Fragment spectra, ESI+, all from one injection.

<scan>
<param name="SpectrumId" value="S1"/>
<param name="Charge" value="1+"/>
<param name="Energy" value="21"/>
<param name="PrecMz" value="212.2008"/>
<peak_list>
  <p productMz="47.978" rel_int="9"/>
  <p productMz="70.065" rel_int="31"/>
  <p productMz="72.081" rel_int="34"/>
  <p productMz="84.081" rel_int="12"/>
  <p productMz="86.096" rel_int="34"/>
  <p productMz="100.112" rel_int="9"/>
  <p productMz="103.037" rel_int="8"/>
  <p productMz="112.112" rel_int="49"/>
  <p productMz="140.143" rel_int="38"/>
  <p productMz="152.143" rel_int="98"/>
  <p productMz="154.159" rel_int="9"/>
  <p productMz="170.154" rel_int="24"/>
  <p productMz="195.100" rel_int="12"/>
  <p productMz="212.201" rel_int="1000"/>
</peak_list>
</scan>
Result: Composition C13H26NO+; not identified further. Eluted at 21.4 min.
Peak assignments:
  70.065: C4H8N+
  72.081: C4H10N+
  84.081: C5H10N+
  86.096: C5H12N+
  100.112: C6H14N+
  112.112: C7H14N+
  140.143: C9H18N+ (loss of C4H8O)
  152.143: C10H18N+ (loss of C3H8O)
  154.159: C10H20N+ (loss of C3H6O)
  170.154: C10H20NO+ (loss of C3H6)
  212.201: C13H26NO+ (precursor)

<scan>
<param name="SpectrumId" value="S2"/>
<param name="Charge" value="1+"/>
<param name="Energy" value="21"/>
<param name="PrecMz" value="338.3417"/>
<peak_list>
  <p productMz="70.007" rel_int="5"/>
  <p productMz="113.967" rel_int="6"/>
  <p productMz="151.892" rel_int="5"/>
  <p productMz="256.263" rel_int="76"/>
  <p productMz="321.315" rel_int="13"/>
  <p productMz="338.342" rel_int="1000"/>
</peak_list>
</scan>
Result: Composition C22H44NO+; not identified further. Eluted at 21.5 min.
Possible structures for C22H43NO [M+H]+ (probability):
  N-cyclohexylhexadecanamide, CCCCCCCCCCCCCCCC(=O)NC1CCCCC1, p=0.24
  other, p=0.76
Peak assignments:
  256.263: C16H34NO+ (loss of C6H10)
  321.315: C22H41O+ (loss of NH3)
  338.342: C22H44NO+ (precursor)

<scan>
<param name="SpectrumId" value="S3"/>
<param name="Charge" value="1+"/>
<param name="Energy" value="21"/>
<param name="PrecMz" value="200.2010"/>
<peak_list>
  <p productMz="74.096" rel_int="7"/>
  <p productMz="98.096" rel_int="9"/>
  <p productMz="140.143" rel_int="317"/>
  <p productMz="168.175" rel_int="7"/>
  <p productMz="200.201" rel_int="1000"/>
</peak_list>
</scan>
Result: Composition C12H26NO+; not identified further. Eluted at 21.5 min.
Peak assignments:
  140.143: C9H18N+ (loss of C3H8O)
  200.201: C12H26NO+ (precursor)

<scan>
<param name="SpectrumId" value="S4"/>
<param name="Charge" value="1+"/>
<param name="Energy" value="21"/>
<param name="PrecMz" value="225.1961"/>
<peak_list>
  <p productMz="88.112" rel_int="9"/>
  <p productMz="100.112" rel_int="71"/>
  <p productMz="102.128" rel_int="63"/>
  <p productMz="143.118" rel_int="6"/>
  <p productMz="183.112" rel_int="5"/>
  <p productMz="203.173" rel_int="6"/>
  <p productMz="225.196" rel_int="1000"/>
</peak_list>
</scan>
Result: Best structure, with high confidence: Dicyclohexylurea, O=C(NC1CCCCC1)NC1CCCCC1 (C13H24N2O, [M+H]+). Likely class: Organic carbonic acids and derivatives. Eluted at 21.5 min.
Possible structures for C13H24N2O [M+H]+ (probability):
  Dicyclohexylurea, O=C(NC1CCCCC1)NC1CCCCC1, p=0.92
  other, p=0.08
Peak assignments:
  88.112: C5H14N+
  100.112: C6H14N+ (piece *NC1CCCCC1)
  102.128: C6H16N+
  143.118: C7H15N2O+ (piece *NC(=O)NC1CCCCC1)
  225.196: C13H25N2O+ (precursor)

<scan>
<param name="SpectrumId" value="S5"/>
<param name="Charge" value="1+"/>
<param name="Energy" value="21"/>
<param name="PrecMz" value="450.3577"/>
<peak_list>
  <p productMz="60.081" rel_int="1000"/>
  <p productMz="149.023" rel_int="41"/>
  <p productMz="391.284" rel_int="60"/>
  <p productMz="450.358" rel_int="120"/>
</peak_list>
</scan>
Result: Composition C27H48NO4+; not identified further. Eluted at 21.5 min.
Peak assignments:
  60.081: C3H10N+
  149.023: C8H5O3+
  391.284: C24H39O4+ (loss of C3H9N)
  450.358: C27H48NO4+ (precursor)

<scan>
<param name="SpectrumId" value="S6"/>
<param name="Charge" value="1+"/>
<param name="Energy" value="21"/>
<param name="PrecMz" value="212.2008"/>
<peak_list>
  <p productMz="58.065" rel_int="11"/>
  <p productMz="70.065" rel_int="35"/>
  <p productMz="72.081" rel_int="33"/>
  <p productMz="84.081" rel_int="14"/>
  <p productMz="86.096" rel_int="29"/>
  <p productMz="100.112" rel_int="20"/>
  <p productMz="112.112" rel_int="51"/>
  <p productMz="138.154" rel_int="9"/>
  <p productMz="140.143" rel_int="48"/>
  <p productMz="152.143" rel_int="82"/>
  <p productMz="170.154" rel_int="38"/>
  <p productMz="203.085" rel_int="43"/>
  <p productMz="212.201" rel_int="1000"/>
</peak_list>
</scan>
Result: Composition C13H26NO+; not identified further. Eluted at 21.6 min.
Peak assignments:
  58.065: C3H8N+
  70.065: C4H8N+
  72.081: C4H10N+
  84.081: C5H10N+
  86.096: C5H12N+
  100.112: C6H14N+
  112.112: C7H14N+
  140.143: C9H18N+ (loss of C4H8O)
  152.143: C10H18N+ (loss of C3H8O)
  170.154: C10H20NO+ (loss of C3H6)
  212.201: C13H26NO+ (precursor)

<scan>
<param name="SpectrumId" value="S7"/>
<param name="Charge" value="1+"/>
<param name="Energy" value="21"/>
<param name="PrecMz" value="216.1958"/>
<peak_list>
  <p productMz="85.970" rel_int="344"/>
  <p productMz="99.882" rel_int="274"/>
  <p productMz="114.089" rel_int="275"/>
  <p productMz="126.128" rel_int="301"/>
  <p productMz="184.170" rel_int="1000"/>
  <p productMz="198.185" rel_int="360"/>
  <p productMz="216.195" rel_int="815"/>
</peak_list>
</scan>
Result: Ion C12H26NO2+, likely [M+H]+ of C12H25NO2; structure open. Eluted at 21.6 min.
Peak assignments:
  126.128: C8H16N+ (loss of C4H10O2)
  184.170: C11H22NO+ (loss of CH4O)
  198.185: C12H24NO+ (loss of H2O)
  216.195: C12H26NO2+ (precursor)

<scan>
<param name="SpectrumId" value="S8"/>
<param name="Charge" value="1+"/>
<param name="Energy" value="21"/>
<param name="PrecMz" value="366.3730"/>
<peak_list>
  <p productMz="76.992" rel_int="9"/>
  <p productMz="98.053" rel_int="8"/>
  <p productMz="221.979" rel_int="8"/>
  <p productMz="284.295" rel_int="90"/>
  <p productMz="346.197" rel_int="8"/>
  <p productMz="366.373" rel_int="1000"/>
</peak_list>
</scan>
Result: Composition C24H48NO+; not identified further. Eluted at 21.6 min.
Peak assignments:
  284.295: C18H38NO+ (loss of C6H10)
  366.373: C24H48NO+ (precursor)

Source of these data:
Species: Homo sapiens; human cytomegalovirus
Mass spectrometer: Thermo Orbitrap Exploris 240
This injection: time: 72 hours post infection; method: positive mode, reversed phase C18; material: cultured primary fibroblast cells; strain: primary human foreskin fibroblasts (HFF); treatment: HCMV infection with vehicle (water); chromatography: Reversed phase; Phenomenex Kinetex C18 (100 x 2.1mm,2.6um)
Data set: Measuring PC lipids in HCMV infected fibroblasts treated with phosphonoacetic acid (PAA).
